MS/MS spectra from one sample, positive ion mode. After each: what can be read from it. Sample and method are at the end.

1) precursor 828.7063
(828.706 1000)[C52H94NO6+ (precursor)] (810.768 224) (573.485 107) (561.487 88)[C36H65O4+] (559.472 74)[C36H63O4+] (557.455 66)[C36H61O4+] (531.440 52)[C34H59O4+] (811.678 51)[C52H91O6+] (519.440 47)[C33H59O4+] (545.462 40) (547.474 38)[C35H63O4+] (522.524 38)[C34H68NO2+] (746.633 29)[C46H84NO6+] (264.268 25)[C18H34N+] (575.508 25) (533.456 22)[C34H61O4+] (502.495 22) (585.486 20)[C38H65O4+] (543.438 20) (507.435 18) (571.470 18)[C37H63O4+] (529.426 14)[C34H57O4+]
Result: [M+NH4]+ of TG 49:5, C52H90O6 (rule-based lipid annotation). Only the total of carbons and double bonds is known. RT 9.8 min.

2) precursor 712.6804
(677.641 1000) (712.677 367)[C44H90NO5+ (precursor)] (439.413 308)[C28H55O3+] (313.273 233)[C19H37O3+] (453.428 79)[C29H57O3+] (299.255 44) (695.665 35) (327.287 35) (369.350 33) (425.396 33)
Result: diacylglycerol; DG 16:0_25:0; C44H86O5; [M+NH4]+. RT 9.8 min.

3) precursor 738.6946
(703.658 1000)[C46H87O4+] (738.694 465)[C46H92NO5+ (precursor)] (439.414 273)[C28H55O3+] (339.291 227)[C21H39O3+] (465.429 63)[C30H57O3+] (721.670 51)[C46H89O5+] (313.273 38) (425.399 36) (451.413 27)
Result: DG 18:1_25:0, C46H88O5, [M+NH4]+; diacylglycerol by its class-specific fragments. Double-bond positions are not determined. RT 9.8 min.

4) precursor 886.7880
(575.501 1000)[C37H67O4+] (577.516 749) (603.533 534)[C39H71O4+] (869.720 379) (88.076 257) (851.709 180) (339.290 137)[C21H39O3+] (100.113 124) (601.518 114)[C39H69O4+] (587.464 96) (551.506 87)[C35H67O4+] (184.074 75) (613.477 68) (573.493 55) (313.270 51) (615.512 44) (569.462 43) (883.957 42) (311.268 37) (851.748 33) (869.796 33) (257.190 32)
Result: The ion is C56H104NO6+. RT 9.8 min.

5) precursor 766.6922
(521.452 1000) (495.437 861) (549.484 793) (493.423 761) (523.470 479)[C33H63O4+] (766.686 441)[C47H92NO6+ (precursor)] (467.408 323)[C29H55O4+] (577.517 136)[C37H69O4+] (749.662 53)[C47H89O6+] (211.205 44)[C14H27O+] (551.502 38) (237.221 36) (764.226 33) (285.242 28) (239.237 26) (183.174 24) (519.786 21)
Result: [M+NH4]+ of TG 44:1, C47H88O6 (rule-based lipid annotation). RT 9.8 min.

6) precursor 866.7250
(866.722 1000)[C55H96NO6+ (precursor)] (521.455 228)[C33H61O4+] (593.511 116) (551.500 102) (575.502 57)[C37H67O4+] (565.480 54) (595.472 53)[C39H63O4+] (849.698 50)[C55H93O6+] (579.534 43)[C37H71O4+] (621.493 41) (623.501 29)[C41H67O4+] (545.455 28)[C35H61O4+] (597.486 27)[C39H65O4+] (849.746 24) (577.519 23)[C37H69O4+] (599.496 20) (593.453 18) (311.258 13)[C19H35O3+] (547.469 13) (311.238 13)[C22H31O+] (285.242 11)[C17H33O3+] (313.275 11)[C19H37O3+]
Result: triacylglycerol; TG 52:7; C55H92O6; [M+NH4]+. RT 9.9 min.

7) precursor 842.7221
(842.718 1000)[C53H96NO6+ (precursor)] (573.486 478)[C37H65O4+] (575.502 464)[C37H67O4+] (571.470 300)[C37H63O4+] (545.455 206)[C35H61O4+] (547.471 145)[C35H63O4+] (825.695 140)[C53H93O6+] (521.456 118)[C33H61O4+] (543.439 101)[C35H59O4+] (519.438 74) (311.258 51)[C19H35O3+] (599.500 49) (601.517 39)[C39H69O4+] (233.190 34)[C16H25O+] (597.484 31) (807.683 26)[C53H91O5+] (339.289 19) (569.451 16) (549.483 14) (237.221 14) (840.035 13) (261.220 11)
Result: Level 3: TG 50:5 | C53H92O6 | [M+NH4]+. Sum composition; the individual chains are not resolved. RT 9.9 min.

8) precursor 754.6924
(754.692 1000)[C46H92NO6+ (precursor)] (509.456 552)[C32H61O4+] (481.425 548)[C30H57O4+] (495.440 369)[C31H59O4+] (537.487 263)[C34H65O4+] (523.472 247)[C33H63O4+] (719.679 160) (551.501 118) (467.409 41)[C29H55O4+] (454.432 34) (455.436 28) (340.294 25) (339.289 19) (565.518 18) (453.426 14) (341.295 13) (453.395 12) (695.463 12) (239.238 12) (211.206 11)
Result: The ion is C46H92NO6+. Likely class: Glycerolipids. RT 10.0 min.

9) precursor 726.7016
(691.658 1000)[C45H87O4+] (453.427 397) (726.693 272)[C45H92NO5+ (precursor)] (313.272 259)[C19H37O3+] (709.662 34)
Result: C45H92NO5+; most likely C45H88O5 as [M+NH4]+. No structure assigned. Likely class: Glycerolipids. RT 10.0 min.

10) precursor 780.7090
(780.702 1000)[C48H94NO6+ (precursor)] (509.455 714)[C32H61O4+] (535.471 690)[C34H63O4+] (507.439 609)[C32H59O4+] (521.456 463)[C33H61O4+] (549.486 318)[C35H65O4+] (495.440 263)[C31H59O4+] (563.502 242)[C36H67O4+] (523.471 227)[C33H63O4+] (537.487 213)[C34H65O4+] (481.424 155)[C30H57O4+] (577.515 75) (493.424 69)[C31H57O4+] (551.501 37)[C35H67O4+] (763.676 24) (565.517 20) (313.273 18) (285.242 17) (237.221 16) (479.411 16) (778.215 16) (239.237 15)
Result: Level 3: TG 45:1 | C48H90O6 | [M+NH4]+. Sum composition; the individual chains are not resolved. RT 10.0 min.

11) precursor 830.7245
(830.719 1000)[C52H96NO6+ (precursor)] (561.487 249)[C36H65O4+] (575.502 182)[C37H67O4+] (559.469 132) (563.503 111)[C36H67O4+] (545.452 78) (531.442 64)[C34H59O4+] (812.781 54) (521.456 50)[C33H61O4+] (813.690 41) (533.456 39)[C34H61O4+] (557.455 39)[C36H61O4+] (573.486 38)[C37H65O4+] (535.472 23)[C34H63O4+] (549.486 19)[C35H65O4+] (587.506 17)[C38H67O4+] (547.471 17)[C35H63O4+] (577.521 17)[C37H69O4+] (585.492 15)[C38H65O4+] (795.680 15) (589.520 14)[C38H69O4+] (313.276 14)[C19H37O3+]
Result: [M+NH4]+ of TG 49:4, C52H92O6 (rule-based lipid annotation). RT 10.0 min.

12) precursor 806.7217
(535.470 1000)[C34H63O4+] (806.719 697)[C50H96NO6+ (precursor)] (521.455 497)[C33H61O4+] (561.487 412)[C36H65O4+] (549.487 372)[C35H65O4+] (547.471 364)[C35H63O4+] (533.455 350)[C34H61O4+] (507.440 311)[C32H59O4+] (563.502 280)[C36H67O4+] (575.502 170)[C37H67O4+] (509.455 110)[C32H61O4+] (589.517 72)[C38H69O4+] (519.441 64)[C33H59O4+] (789.695 59)[C50H93O6+] (577.518 40) (537.487 35) (522.525 30) (237.221 27) (311.257 27) (523.469 25) (804.136 25) (495.441 23)
Result: Lipid: TG 47:2 (C50H92O6, [M+NH4]+). Sum composition; the individual chains are not resolved. RT 10.0 min.

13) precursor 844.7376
(573.485 1000) (575.500 932) (547.470 791)[C35H63O4+] (844.733 760)[C53H98NO6+ (precursor)] (545.455 572)[C35H61O4+] (827.711 302)[C53H95O6+] (601.518 275)[C39H69O4+] (549.487 231)[C35H65O4+] (521.456 157)[C33H61O4+] (311.258 136)[C19H35O3+] (571.471 134)[C37H63O4+] (599.502 119)[C39H67O4+] (603.534 79)[C39H71O4+] (809.700 72)[C53H93O5+] (339.290 63)[C21H39O3+] (237.222 57)[C16H29O+] (842.029 53) (337.274 46)[C21H37O3+] (263.237 44)[C18H31O+] (519.441 42)[C33H59O4+] (235.206 28) (245.227 26)
Result: triacylglycerol; TG 50:4; C53H94O6; [M+NH4]+. Only the total of carbons and double bonds is known. RT 10.0 min.

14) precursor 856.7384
(856.735 1000)[C54H98NO6+ (precursor)] (547.472 149)[C35H63O4+] (587.501 111)[C38H67O4+] (585.484 108) (839.705 87) (589.516 83)[C38H69O4+] (838.795 58) (601.520 57)[C39H69O4+] (774.668 51) (559.474 48)[C36H63O4+] (575.501 46)[C37H67O4+] (557.454 41)[C36H61O4+] (535.473 41)[C34H63O4+] (571.469 40) (573.485 38) (545.458 32)[C35H61O4+] (533.456 31)[C34H61O4+] (561.489 30)[C36H65O4+] (311.259 24)[C19H35O3+] (549.484 24) (521.455 23)[C33H61O4+] (599.501 20)[C39H67O4+]
Result: The ion is C54H98NO6+. RT 10.0 min.

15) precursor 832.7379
(561.485 1000)[C36H65O4+] (832.732 870)[C52H98NO6+ (precursor)] (547.470 580)[C35H63O4+] (575.501 350)[C37H67O4+] (533.455 350)[C34H61O4+] (535.470 286)[C34H63O4+] (589.518 160)[C38H69O4+] (573.486 127)[C37H65O4+] (587.500 120) (549.486 116)[C35H65O4+] (563.501 112)[C36H67O4+] (559.471 111)[C36H63O4+] (815.710 97)[C52H95O6+] (521.454 92)[C33H61O4+] (311.258 49)[C19H35O3+] (577.512 36) (601.514 33) (237.221 30) (603.530 27) (545.456 27) (830.062 26) (339.288 22)
Result: triacylglycerol; TG 49:3; C52H94O6; [M+NH4]+. RT 10.1 min.

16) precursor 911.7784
(911.782 1000)[C57H103N2O6+ (precursor)] (826.695 165)[C52H92NO6+] (59.063 82) (875.671 11) (851.672 9) (549.480 9)[C37H61N2O+] (852.633 8) (851.630 8) (577.521 8)[C37H69O4+] (908.808 7) (639.545 6) (899.731 6) (116.107 5)
Result: The ion is C57H103N2O6+. This ion alone may not settle the call. RT 10.1 min.

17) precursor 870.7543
(870.750 1000)[C55H100NO6+ (precursor)] (601.519 350)[C39H69O4+] (547.472 313)[C35H63O4+] (599.504 291)[C39H67O4+] (549.488 255)[C35H65O4+] (575.503 205)[C37H67O4+] (571.472 204)[C37H63O4+] (573.488 199)[C37H65O4+] (853.728 178)[C55H97O6+] (603.534 168)[C39H71O4+] (597.488 75)[C39H65O4+] (311.259 58)[C19H35O3+] (339.290 35)[C21H39O3+] (835.719 29)[C55H95O5+] (545.457 28)[C35H61O4+] (625.520 26)[C41H69O4+] (287.238 24)[C20H31O+] (313.274 22)[C19H37O3+] (289.253 21)[C20H33O+] (627.535 21)[C41H71O4+] (867.964 18) (271.242 16)[C20H31+]
Result: [M+NH4]+ of TG 52:5, C55H96O6 (rule-based lipid annotation). Only the total of carbons and double bonds is known. RT 10.2 min.

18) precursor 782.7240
(509.454 1000)[C32H61O4+] (782.717 805)[C48H96NO6+ (precursor)] (537.485 699)[C34H65O4+] (523.470 593)[C33H63O4+] (551.502 312)[C35H67O4+] (495.438 119) (565.515 88) (481.425 29)
Result: [M+NH4]+ of TG 45:0, C48H92O6 (rule-based lipid annotation). RT 10.2 min.

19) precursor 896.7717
(896.763 1000)[C57H102NO6+ (precursor)] (575.501 300)[C37H67O4+] (879.738 150) (625.515 139) (573.486 121)[C37H65O4+] (597.485 105)[C39H65O4+] (549.486 92)[C35H65O4+] (623.500 88) (577.516 87) (599.499 79) (627.532 47)[C41H71O4+] (601.517 34)[C39H69O4+] (339.289 33)[C21H39O3+] (523.468 32) (311.256 27) (551.501 26)[C35H67O4+] (547.468 26) (287.236 25)[C20H31O+] (313.271 22) (651.532 20)[C43H71O4+] (861.730 16)[C57H97O5+] (629.544 15)
Result: Precursor ion composition C57H102NO6+; no structure assigned. RT 10.2 min.

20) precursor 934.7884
(934.784 1000)[C60H104NO6+ (precursor)] (852.709 268)[C54H94NO6+] (589.517 246)[C38H69O4+] (649.517 53)[C43H69O4+] (917.761 47)[C60H101O6+] (635.503 41)[C42H67O4+] (916.845 25) (311.239 20)[C22H31O+] (613.516 15)[C40H69O4+] (623.502 14)[C41H67O4+] (661.525 13) (339.287 13) (625.514 10) (577.525 9) (293.229 9) (611.508 9) (587.507 8) (621.491 8) (637.513 8) (603.528 8) (917.824 8) (599.502 7)
Result: The ion is C60H104NO6+. Likely class: Glycerolipids. RT 10.3 min.

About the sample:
Sample origin: Homo sapiens
Method: positive mode QTOF
Material: cultured liver cells
Strain: HepG2
Dataset: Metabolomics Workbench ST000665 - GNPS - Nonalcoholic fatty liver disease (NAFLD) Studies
